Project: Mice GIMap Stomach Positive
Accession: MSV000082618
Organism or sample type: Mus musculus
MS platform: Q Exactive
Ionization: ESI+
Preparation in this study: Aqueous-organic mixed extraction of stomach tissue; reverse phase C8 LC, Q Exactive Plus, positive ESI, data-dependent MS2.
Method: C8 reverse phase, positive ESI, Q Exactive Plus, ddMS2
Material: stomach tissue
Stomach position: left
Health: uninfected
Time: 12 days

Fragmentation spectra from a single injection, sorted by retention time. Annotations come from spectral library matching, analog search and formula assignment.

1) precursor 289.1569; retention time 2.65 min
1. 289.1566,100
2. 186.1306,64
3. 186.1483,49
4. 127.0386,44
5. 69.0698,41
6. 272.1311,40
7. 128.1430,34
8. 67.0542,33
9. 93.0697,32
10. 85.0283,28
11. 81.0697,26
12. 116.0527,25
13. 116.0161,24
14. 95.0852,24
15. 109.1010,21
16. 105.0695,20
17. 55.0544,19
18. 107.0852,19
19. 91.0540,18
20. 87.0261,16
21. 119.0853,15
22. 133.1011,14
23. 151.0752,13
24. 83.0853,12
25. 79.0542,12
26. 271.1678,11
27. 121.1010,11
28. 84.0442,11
Ion formula probably C13H25N2O3S+. Estimated probability 0.54.
Peaks:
- 289.1566 C13H25N2O3S+ precursor
- 272.1311 C13H22NO3S+
- 186.1483 C10H20NO2+
- 186.1306 C10H20NS+
- 151.0752 C9H11O2+
- 133.1011 C10H13+
- 128.1430 C8H18N+
- 127.0386 C6H7O3+
- 121.1010 C9H13+
- 119.0853 C9H11+
- 116.0527 C5H10NS+
- 116.0161 C4H6NOS+
- 109.1010 C8H13+
- 107.0852 C8H11+
- 105.0695 C8H9+
- 95.0852 C7H11+
- 93.0697 C7H9+
- 91.0540 C7H7+
- 87.0261 C4H7S+
- 85.0283 C4H5O2+
- 84.0442 C4H6NO+
- 83.0853 C6H11+
- 81.0697 C6H9+
- 79.0542 C6H7+
- 69.0698 C5H9+
- 67.0542 C5H7+
- 55.0544 C4H7+

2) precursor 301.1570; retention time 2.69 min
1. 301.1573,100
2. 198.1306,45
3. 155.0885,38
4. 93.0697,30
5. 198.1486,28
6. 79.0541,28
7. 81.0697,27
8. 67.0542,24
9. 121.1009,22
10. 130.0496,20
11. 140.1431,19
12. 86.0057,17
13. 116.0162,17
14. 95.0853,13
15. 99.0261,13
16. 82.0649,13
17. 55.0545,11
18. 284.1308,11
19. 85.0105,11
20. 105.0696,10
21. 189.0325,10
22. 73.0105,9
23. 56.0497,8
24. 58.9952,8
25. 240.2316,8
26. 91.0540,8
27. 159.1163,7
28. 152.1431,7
Ion formula probably C14H25N2O3S+. Estimated probability 0.52.
Peaks:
- 301.1573 C14H25N2O3S+ precursor
- 284.1308 C14H22NO3S+
- 198.1486 C11H20NO2+
- 198.1306 C11H20NS+
- 189.0325 C6H9N2O3S+
- 159.1163 C12H15+
- 155.0885 C9H15S+
- 152.1431 C10H18N+
- 140.1431 C9H18N+
- 130.0496 C5H8NO3+
- 121.1009 C9H13+
- 116.0162 C4H6NOS+
- 105.0696 C8H9+
- 99.0261 C5H7S+
- 95.0853 C7H11+
- 93.0697 C7H9+
- 91.0540 C7H7+
- 86.0057 C3H4NS+
- 85.0105 C4H5S+
- 82.0649 C5H8N+
- 81.0697 C6H9+
- 79.0541 C6H7+
- 73.0105 C3H5S+
- 67.0542 C5H7+
- 58.9952 C2H3S+
- 56.0497 C3H6N+
- 55.0545 C4H7+
Possible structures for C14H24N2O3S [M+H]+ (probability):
- 0.19 CCCCCC=CCC1NC(C(=O)NCC(=O)O)CS1 (in silico)
- 0.81 other

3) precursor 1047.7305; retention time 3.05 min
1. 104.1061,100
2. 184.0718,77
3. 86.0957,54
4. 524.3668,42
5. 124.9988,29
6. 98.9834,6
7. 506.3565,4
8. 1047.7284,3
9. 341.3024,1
Ion formula C52H109N2O14P2+; adduct and structure open. Likely class: Glycerophospholipids. Estimated probability 0.99.
Peaks:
- 1047.7284 C52H109N2O14P2+ precursor
- 184.0718 C9H12O4+•
- 104.1061 C5H14NO+
- 98.9834 H4O4P+
- 86.0957 C5H12N+

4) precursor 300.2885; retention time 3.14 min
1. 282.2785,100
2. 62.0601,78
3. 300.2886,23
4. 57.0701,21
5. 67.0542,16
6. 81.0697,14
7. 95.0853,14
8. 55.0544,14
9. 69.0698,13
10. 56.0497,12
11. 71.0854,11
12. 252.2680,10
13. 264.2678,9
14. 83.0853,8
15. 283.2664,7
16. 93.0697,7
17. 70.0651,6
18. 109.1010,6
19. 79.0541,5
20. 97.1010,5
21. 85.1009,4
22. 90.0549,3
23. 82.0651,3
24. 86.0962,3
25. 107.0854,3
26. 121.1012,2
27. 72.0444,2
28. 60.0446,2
N-acylethanolamine; NAE 16:0; C18H37NO2; [M+H]+.
Peaks:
- 300.2886 C18H38NO2+ precursor
- 282.2785 C18H36NO+
- 264.2678 C18H34N+
- 252.2680 C17H34N+
- 109.1010 C8H13+
- 97.1010 C7H13+
- 95.0853 C7H11+
- 93.0697 C7H9+
- 85.1009 C6H13+
- 83.0853 C6H11+
- 81.0697 C6H9+
- 79.0541 C6H7+
- 71.0854 C5H11+
- 70.0651 C4H8N+
- 69.0698 C5H9+
- 67.0542 C5H7+
- 62.0601 C2H8NO+
- 57.0701 C4H9+
- 56.0497 C3H6N+
- 55.0544 C4H7+

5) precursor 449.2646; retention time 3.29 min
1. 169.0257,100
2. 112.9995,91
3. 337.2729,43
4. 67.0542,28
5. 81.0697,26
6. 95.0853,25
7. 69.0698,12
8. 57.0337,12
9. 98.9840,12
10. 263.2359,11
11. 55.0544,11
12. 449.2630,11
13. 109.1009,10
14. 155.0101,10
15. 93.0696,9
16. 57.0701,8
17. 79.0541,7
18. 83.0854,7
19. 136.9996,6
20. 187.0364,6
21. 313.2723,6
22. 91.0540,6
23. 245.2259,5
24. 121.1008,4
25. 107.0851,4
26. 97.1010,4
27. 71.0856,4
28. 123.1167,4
Likely formula C22H41O7P ([M+H]+, ion C22H42O7P+). Estimated probability 0.92.
Peaks:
- 449.2630 C22H42O7P+ precursor
- 337.2729 C21H37O3+
- 313.2723 C19H37O3+
- 263.2359 C18H31O+
- 245.2259 C18H29+
- 187.0364 C4H12O6P+
- 169.0257 C4H10O5P+
- 155.0101 C3H8O5P+
- 136.9996 C3H6O4P+
- 121.1008 C9H13+
- 112.9995 CH6O4P+
- 109.1009 C8H13+
- 107.0851 C8H11+
- 98.9840 H4O4P+
- 97.1010 C7H13+
- 95.0853 C7H11+
- 93.0696 C7H9+
- 91.0540 C7H7+
- 83.0854 C6H11+
- 81.0697 C6H9+
- 79.0541 C6H7+
- 71.0856 C5H11+
- 69.0698 C5H9+
- 67.0542 C5H7+
- 57.0701 C4H9+
- 57.0337 C3H5O+
- 55.0544 C4H7+
Possible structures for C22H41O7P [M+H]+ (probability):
- 0.51 CCCCCC=CCC=CCCCCCCCC(=O)OCC(O)COP(=O)(O)OC
- 0.04 CCCCCC=CCC=CCCCCCCCC(=O)OC(CO)COP(=O)(O)OC (in silico)
- 0.45 other

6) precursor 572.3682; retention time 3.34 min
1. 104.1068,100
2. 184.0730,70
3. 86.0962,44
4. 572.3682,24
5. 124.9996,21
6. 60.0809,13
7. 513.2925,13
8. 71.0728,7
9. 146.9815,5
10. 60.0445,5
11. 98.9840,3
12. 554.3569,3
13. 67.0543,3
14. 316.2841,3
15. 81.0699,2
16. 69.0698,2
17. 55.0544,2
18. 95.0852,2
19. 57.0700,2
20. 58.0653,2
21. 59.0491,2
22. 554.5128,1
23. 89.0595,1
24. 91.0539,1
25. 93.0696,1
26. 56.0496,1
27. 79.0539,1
[M+H]+ of LPC 22:4, C30H54NO7P. Estimated probability 0.96.
Peaks:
- 572.3682 C30H55NO7P+ precursor
- 184.0730 C5H15NO4P+
- 124.9996 C2H6O4P+
- 104.1068 C5H14NO+
- 86.0962 C5H12N+
- 60.0809 C3H10N+
- 60.0445 C2H6NO+

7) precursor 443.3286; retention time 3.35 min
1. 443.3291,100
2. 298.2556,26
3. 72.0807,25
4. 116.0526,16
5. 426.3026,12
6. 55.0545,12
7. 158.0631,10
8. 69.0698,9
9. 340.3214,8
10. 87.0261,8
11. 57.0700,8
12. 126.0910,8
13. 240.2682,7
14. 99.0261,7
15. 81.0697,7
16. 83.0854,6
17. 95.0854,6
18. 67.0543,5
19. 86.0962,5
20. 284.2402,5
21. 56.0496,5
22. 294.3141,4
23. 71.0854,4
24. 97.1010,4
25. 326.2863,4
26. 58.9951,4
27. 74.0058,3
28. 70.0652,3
Likely formula C24H46N2O3S ([M+H]+, ion C24H47N2O3S+). Estimated probability 0.93.
Peaks:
- 443.3291 C24H47N2O3S+ precursor
- 426.3026 C24H44NO3S+
- 340.3214 C21H42NO2+
- 326.2863 C20H40NS+
- 298.2556 C18H36NS+
- 294.3141 C20H40N+
- 284.2402 C17H34NS+
- 240.2682 C16H34N+
- 158.0631 C7H12NOS+
- 126.0910 C7H12NO+
- 116.0526 C5H10NS+
- 99.0261 C5H7S+
- 97.1010 C7H13+
- 95.0854 C7H11+
- 87.0261 C4H7S+
- 86.0962 C5H12N+
- 83.0854 C6H11+
- 81.0697 C6H9+
- 74.0058 C2H4NS+
- 72.0807 C4H10N+
- 71.0854 C5H11+
- 70.0652 C4H8N+
- 69.0698 C5H9+
- 67.0543 C5H7+
- 58.9951 C2H3S+
- 57.0700 C4H9+
- 56.0496 C3H6N+
- 55.0545 C4H7+
Possible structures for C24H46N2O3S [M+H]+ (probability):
- 0.16 CCCCCCCCCCCCCCCC1NC(C(=O)NC(C(=O)O)C(C)C)CS1 (in silico)
- 0.84 other

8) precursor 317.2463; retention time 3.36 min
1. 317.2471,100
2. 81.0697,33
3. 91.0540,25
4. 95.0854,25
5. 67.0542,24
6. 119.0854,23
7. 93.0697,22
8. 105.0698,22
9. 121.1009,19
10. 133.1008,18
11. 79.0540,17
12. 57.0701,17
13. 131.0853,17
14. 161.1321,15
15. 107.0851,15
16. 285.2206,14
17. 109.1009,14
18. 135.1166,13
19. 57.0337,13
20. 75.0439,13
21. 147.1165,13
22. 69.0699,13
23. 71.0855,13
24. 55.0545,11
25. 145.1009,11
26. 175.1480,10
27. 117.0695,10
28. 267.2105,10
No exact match. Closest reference: FA 20:4;O ([M+H-H2O]+ 303.2319), shifted by +14.0157 (+CH2). That gives C21H33O2+. Likely change: one more CH2 (methylated form or homolog). The link is tentative.
Peaks:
- 317.2471 C21H33O2+ precursor
- 285.2206 C20H29O+
- 175.1480 C13H19+
- 161.1321 C12H17+
- 147.1165 C11H15+
- 145.1009 C11H13+
- 135.1166 C10H15+
- 133.1008 C10H13+
- 131.0853 C10H11+
- 121.1009 C9H13+
- 119.0854 C9H11+
- 117.0695 C9H9+
- 109.1009 C8H13+
- 107.0851 C8H11+
- 105.0698 C8H9+
- 95.0854 C7H11+
- 93.0697 C7H9+
- 91.0540 C7H7+
- 81.0697 C6H9+
- 79.0540 C6H7+
- 71.0855 C5H11+
- 69.0699 C5H9+
- 67.0542 C5H7+
- 57.0701 C4H9+
- 55.0545 C4H7+

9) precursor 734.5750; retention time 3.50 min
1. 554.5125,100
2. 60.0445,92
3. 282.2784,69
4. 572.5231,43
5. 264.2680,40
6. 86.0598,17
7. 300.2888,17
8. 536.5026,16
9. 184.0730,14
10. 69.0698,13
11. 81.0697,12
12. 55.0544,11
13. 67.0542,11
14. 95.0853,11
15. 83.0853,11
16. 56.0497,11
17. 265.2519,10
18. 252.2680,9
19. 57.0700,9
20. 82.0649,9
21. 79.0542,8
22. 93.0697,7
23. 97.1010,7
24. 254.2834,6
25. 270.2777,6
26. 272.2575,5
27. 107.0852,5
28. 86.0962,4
Likely formula C40H79NO10 ([M+H]+, ion C40H80NO10+). Estimated probability 0.96.
Peaks:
- 572.5231 C34H70NO5+
- 554.5125 C34H68NO4+
- 536.5026 C34H66NO3+
- 300.2888 C18H38NO2+
- 282.2784 C18H36NO+
- 272.2575 C16H34NO2+
- 270.2777 C17H36NO+
- 265.2519 C18H33O+
- 264.2680 C18H34N+
- 254.2834 C17H36N+
- 252.2680 C17H34N+
- 184.0730 C9H12O4+•
- 107.0852 C8H11+
- 97.1010 C7H13+
- 95.0853 C7H11+
- 93.0697 C7H9+
- 86.0962 C5H12N+
- 86.0598 C4H8NO+
- 83.0853 C6H11+
- 82.0649 C5H8N+
- 81.0697 C6H9+
- 79.0542 C6H7+
- 69.0698 C5H9+
- 67.0542 C5H7+
- 60.0445 C2H6NO+
- 57.0700 C4H9+
- 56.0497 C3H6N+
- 55.0544 C4H7+

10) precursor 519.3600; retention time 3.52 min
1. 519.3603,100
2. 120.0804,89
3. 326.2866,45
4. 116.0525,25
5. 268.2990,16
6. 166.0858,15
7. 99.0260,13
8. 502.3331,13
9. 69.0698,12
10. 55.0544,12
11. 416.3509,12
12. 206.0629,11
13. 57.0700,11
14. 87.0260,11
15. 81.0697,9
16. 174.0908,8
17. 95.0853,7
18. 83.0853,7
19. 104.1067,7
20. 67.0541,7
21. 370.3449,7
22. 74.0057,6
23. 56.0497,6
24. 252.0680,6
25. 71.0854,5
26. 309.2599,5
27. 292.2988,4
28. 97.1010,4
Likely formula C30H50N2O3S ([M+H]+, ion C30H51N2O3S+). Likely class: Carboxylic acids and derivatives. Estimated probability 0.92.
Peaks:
- 519.3603 C30H51N2O3S+ precursor
- 502.3331 C30H48NO3S+
- 416.3509 C27H46NO2+
- 370.3449 C26H44N+
- 326.2866 C20H40NS+
- 309.2599 C20H37S+
- 292.2988 C20H38N+
- 268.2990 C18H38N+
- 252.0680 C12H14NO3S+
- 206.0629 C11H12NOS+
- 174.0908 C11H12NO+
- 166.0858 C9H12NO2+
- 120.0804 C8H10N+
- 116.0525 C5H10NS+
- 104.1067 C5H14NO+
- 99.0260 C5H7S+
- 97.1010 C7H13+
- 95.0853 C7H11+
- 87.0260 C4H7S+
- 83.0853 C6H11+
- 81.0697 C6H9+
- 74.0057 C2H4NS+
- 71.0854 C5H11+
- 69.0698 C5H9+
- 67.0541 C5H7+
- 57.0700 C4H9+
- 56.0497 C3H6N+
- 55.0544 C4H7+
Possible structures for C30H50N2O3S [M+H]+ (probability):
- 0.21 CCCCCCCCCCCCCCCCCC1NC(C(=O)NC(Cc2ccccc2)C(=O)O)CS1 (in silico)
- 0.79 other

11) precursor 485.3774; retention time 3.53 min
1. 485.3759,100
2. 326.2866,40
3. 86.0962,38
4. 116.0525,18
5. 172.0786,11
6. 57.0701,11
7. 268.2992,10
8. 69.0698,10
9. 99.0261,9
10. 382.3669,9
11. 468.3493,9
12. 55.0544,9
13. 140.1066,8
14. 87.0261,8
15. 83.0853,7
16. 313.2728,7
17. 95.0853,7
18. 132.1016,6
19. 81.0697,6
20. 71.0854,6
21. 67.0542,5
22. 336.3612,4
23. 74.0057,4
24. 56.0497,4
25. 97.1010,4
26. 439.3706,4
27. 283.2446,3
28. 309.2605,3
Likely formula C27H52N2O3S ([M+H]+, ion C27H53N2O3S+). Likely class: Carboxylic acids and derivatives. Estimated probability 0.95.
Peaks:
- 485.3759 C27H53N2O3S+ precursor
- 468.3493 C27H50NO3S+
- 439.3706 C26H51N2OS+
- 382.3669 C24H48NO2+
- 336.3612 C23H46N+
- 326.2866 C20H40NS+
- 313.2728 C19H37O3+
- 309.2605 C20H37S+
- 283.2446 C18H35S+
- 268.2992 C18H38N+
- 172.0786 C8H14NOS+
- 140.1066 C8H14NO+
- 132.1016 C6H14NO2+
- 116.0525 C5H10NS+
- 99.0261 C5H7S+
- 97.1010 C7H13+
- 95.0853 C7H11+
- 87.0261 C4H7S+
- 86.0962 C5H12N+
- 83.0853 C6H11+
- 81.0697 C6H9+
- 74.0057 C2H4NS+
- 71.0854 C5H11+
- 69.0698 C5H9+
- 67.0542 C5H7+
- 57.0701 C4H9+
- 56.0497 C3H6N+
- 55.0544 C4H7+

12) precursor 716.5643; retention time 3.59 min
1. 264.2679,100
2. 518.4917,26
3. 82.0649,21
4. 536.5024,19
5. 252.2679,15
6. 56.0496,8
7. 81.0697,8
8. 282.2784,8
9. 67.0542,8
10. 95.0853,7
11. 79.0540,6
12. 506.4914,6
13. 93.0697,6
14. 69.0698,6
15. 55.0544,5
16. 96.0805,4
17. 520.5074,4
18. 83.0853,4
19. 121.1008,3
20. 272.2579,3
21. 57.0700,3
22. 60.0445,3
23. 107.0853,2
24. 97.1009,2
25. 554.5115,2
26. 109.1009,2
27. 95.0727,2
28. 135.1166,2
Tentative: HexCer 34:1;O3 (C40H77NO9, [M+H]+).
Peaks:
- 536.5024 C34H66NO3+
- 520.5074 C34H66NO2+
- 518.4917 C34H64NO2+
- 506.4914 C33H64NO2+
- 282.2784 C18H36NO+
- 272.2579 C16H34NO2+
- 264.2679 C18H34N+
- 252.2679 C17H34N+

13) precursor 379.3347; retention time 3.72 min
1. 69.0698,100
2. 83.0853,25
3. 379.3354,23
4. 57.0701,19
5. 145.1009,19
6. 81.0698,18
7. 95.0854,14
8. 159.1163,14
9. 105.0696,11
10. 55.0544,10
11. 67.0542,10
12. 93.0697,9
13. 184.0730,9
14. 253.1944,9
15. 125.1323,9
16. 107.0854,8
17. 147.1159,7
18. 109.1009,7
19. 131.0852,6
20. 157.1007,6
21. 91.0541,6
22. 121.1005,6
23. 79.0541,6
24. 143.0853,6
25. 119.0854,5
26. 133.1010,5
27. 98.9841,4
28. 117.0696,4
Ion formula C28H43+; adduct and structure open. Likely class: Steroids and steroid derivatives. Estimated probability 1.00.
Peaks:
- 379.3354 C28H43+ precursor
- 253.1944 C19H25+
- 159.1163 C12H15+
- 157.1007 C12H13+
- 147.1159 C11H15+
- 145.1009 C11H13+
- 143.0853 C11H11+
- 133.1010 C10H13+
- 131.0852 C10H11+
- 125.1323 C9H17+
- 121.1005 C9H13+
- 119.0854 C9H11+
- 117.0696 C9H9+
- 109.1009 C8H13+
- 107.0854 C8H11+
- 105.0696 C8H9+
- 95.0854 C7H11+
- 93.0697 C7H9+
- 91.0541 C7H7+
- 83.0853 C6H11+
- 81.0698 C6H9+
- 79.0541 C6H7+
- 69.0698 C5H9+
- 67.0542 C5H7+
- 57.0701 C4H9+
- 55.0544 C4H7+
Possible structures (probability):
- 0.26 Ergosterol, CC(C)C(C)C=CC(C)C1CCC2C3=CC=C4CC(O)CCC4(C)C3CCC21C as [M+H-H2O]+
- 0.08 CC(C)C(C)C=CC(C)C1CCC2C3C(O)C=C4CC(O)CCC4(C)C3CCC12C as [M+H-2H2O]+
- 0.04 CC1=C(C=CC2=CCCC3(C)C2CCC3C(C)C=CC(C)C(C)C)CC(O)CC1 as [M+H-H2O]+
- 0.03 ergosta-7,22-diene-3beta,6beta-diol, CC(C)C(C)C=CC(C)C1CCC2C3=CC(O)C4CC(O)CCC4(C)C3CCC21C as [M+H-2H2O]+
- 0.59 other

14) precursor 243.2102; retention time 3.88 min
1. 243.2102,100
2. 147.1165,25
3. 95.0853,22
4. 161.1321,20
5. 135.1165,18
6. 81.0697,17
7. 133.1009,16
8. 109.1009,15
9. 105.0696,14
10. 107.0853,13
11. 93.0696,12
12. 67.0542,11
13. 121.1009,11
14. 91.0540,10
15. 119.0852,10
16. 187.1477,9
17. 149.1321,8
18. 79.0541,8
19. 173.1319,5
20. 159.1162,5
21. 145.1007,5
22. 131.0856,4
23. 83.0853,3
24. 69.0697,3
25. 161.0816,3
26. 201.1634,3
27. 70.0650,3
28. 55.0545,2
Formula only (level 4): ion C18H27+; adduct uncertain.
Peaks:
- 243.2102 C18H27+ precursor
- 201.1634 C15H21+
- 187.1477 C14H19+
- 173.1319 C13H17+
- 161.1321 C12H17+
- 159.1162 C12H15+
- 149.1321 C11H17+
- 147.1165 C11H15+
- 145.1007 C11H13+
- 135.1165 C10H15+
- 133.1009 C10H13+
- 131.0856 C10H11+
- 121.1009 C9H13+
- 119.0852 C9H11+
- 109.1009 C8H13+
- 107.0853 C8H11+
- 105.0696 C8H9+
- 95.0853 C7H11+
- 93.0696 C7H9+
- 91.0540 C7H7+
- 83.0853 C6H11+
- 81.0697 C6H9+
- 79.0541 C6H7+
- 69.0697 C5H9+
- 67.0542 C5H7+
- 55.0545 C4H7+

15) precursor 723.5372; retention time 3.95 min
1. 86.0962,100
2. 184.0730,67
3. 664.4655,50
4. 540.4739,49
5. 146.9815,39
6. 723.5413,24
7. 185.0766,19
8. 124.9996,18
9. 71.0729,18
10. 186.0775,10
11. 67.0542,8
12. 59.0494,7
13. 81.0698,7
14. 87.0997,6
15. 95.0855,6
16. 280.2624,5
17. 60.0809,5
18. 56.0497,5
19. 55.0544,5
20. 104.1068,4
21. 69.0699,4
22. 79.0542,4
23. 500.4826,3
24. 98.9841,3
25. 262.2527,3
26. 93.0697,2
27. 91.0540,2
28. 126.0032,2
Likely formula C39H77N2O6P ([M+Na]+, ion C39H77N2NaO6P+). Likely class: Sphingolipids. Estimated probability 0.97.
Peaks:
- 723.5413 C39H77N2NaO6P+ precursor
- 664.4655 C36H68NNaO6P+
- 540.4739 C34H63NNaO2+
- 280.2624 C18H34NO+
- 146.9815 C2H5NaO4P+
- 95.0855 C7H11+
- 86.0962 C5H12N+
- 81.0698 C6H9+
- 67.0542 C5H7+
- 60.0809 C3H10N+
- 59.0494 C3H7O+
- 56.0497 C3H6N+
- 55.0544 C4H7+

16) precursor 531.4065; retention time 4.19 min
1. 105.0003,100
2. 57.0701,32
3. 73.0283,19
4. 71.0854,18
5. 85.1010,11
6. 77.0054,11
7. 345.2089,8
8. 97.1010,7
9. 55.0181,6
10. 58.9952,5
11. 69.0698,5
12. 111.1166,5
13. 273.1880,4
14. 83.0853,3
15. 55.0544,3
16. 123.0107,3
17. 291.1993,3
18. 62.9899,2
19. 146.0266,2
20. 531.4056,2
Ion formula C30H59O5S+; adduct and structure open. Likely class: Carboxylic acids and derivatives. Estimated probability 1.00.
Peaks:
- 531.4056 C30H59O5S+ precursor
- 345.2089 C18H33O4S+
- 111.1166 C8H15+
- 105.0003 C3H5O2S+
- 97.1010 C7H13+
- 85.1010 C6H13+
- 77.0054 C2H5OS+
- 73.0283 C3H5O2+
- 71.0854 C5H11+
- 69.0698 C5H9+
- 58.9952 C2H3S+
- 57.0701 C4H9+
- 55.0181 C3H3O+

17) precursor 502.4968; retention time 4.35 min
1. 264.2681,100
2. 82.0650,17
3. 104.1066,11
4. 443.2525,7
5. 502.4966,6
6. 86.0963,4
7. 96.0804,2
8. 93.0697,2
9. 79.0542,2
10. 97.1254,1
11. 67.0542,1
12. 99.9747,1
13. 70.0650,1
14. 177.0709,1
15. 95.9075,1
Ion formula C34H64NO+; adduct and structure open. Estimated probability 0.92.
Peaks:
- 502.4966 C34H64NO+ precursor
- 264.2681 C18H34N+
- 104.1066 C5H14NO+
- 86.0963 C5H12N+
- 82.0650 C5H8N+

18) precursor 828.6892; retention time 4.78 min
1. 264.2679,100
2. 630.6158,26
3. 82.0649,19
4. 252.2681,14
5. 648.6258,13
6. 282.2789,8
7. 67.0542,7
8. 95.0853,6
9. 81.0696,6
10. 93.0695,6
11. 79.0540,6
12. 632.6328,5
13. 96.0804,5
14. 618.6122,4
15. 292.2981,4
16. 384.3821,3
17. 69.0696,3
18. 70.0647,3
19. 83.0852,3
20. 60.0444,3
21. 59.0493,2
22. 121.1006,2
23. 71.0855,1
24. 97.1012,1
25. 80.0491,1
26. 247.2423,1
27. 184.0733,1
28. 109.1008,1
Likely formula C48H93NO9 ([M+H]+, ion C48H94NO9+). Estimated probability 0.99.
Peaks:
- 648.6258 C42H82NO3+
- 632.6328 C42H82NO2+
- 630.6158 C42H80NO2+
- 292.2981 C20H38N+
- 282.2789 C18H36NO+
- 264.2679 C18H34N+
- 252.2681 C17H34N+
- 96.0804 C6H10N+
- 95.0853 C7H11+
- 93.0695 C7H9+
- 82.0649 C5H8N+
- 81.0696 C6H9+
- 79.0540 C6H7+
- 67.0542 C5H7+

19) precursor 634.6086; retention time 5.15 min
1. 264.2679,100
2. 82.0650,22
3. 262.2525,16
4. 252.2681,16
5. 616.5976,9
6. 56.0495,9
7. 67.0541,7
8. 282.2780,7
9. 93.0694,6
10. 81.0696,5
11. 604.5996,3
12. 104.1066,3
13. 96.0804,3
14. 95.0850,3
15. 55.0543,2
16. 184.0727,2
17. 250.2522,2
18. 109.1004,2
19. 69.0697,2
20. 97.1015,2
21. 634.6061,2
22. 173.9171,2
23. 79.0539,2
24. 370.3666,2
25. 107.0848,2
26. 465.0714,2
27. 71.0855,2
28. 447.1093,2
ceramide; Cer 18:1;O2/23:1; C41H79NO3; [M+H]+. Double-bond positions are not determined.
Peaks:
- 634.6061 C41H80NO3+ precursor
- 282.2780 C18H36NO+
- 264.2679 C18H34N+
- 262.2525 C18H32N+
- 252.2681 C17H34N+
- 93.0694 C7H9+
- 82.0650 C5H8N+
- 81.0696 C6H9+
- 67.0541 C5H7+
- 56.0495 C3H6N+

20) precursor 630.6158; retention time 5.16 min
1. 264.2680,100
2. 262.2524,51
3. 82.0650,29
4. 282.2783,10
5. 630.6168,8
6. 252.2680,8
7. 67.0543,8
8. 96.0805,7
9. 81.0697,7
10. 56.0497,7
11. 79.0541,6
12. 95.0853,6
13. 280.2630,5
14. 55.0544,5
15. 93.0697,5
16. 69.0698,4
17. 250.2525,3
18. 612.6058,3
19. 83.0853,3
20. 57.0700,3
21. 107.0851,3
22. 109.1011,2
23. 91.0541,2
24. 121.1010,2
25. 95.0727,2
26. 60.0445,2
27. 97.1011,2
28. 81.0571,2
Fragments are those of a ceramide. Mass fits Cer 42:2;O2, C42H81NO3, as [M+H-H2O]+.
Peaks:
- 630.6168 C42H80NO2+ precursor
- 282.2783 C18H36NO+
- 280.2630 C18H34NO+
- 264.2680 C18H34N+
- 262.2524 C18H32N+
- 252.2680 C17H34N+
- 96.0805 C6H10N+
- 95.0853 C7H11+
- 93.0697 C7H9+
- 82.0650 C5H8N+
- 81.0697 C6H9+
- 79.0541 C6H7+
- 69.0698 C5H9+
- 67.0543 C5H7+
- 56.0497 C3H6N+
- 55.0544 C4H7+
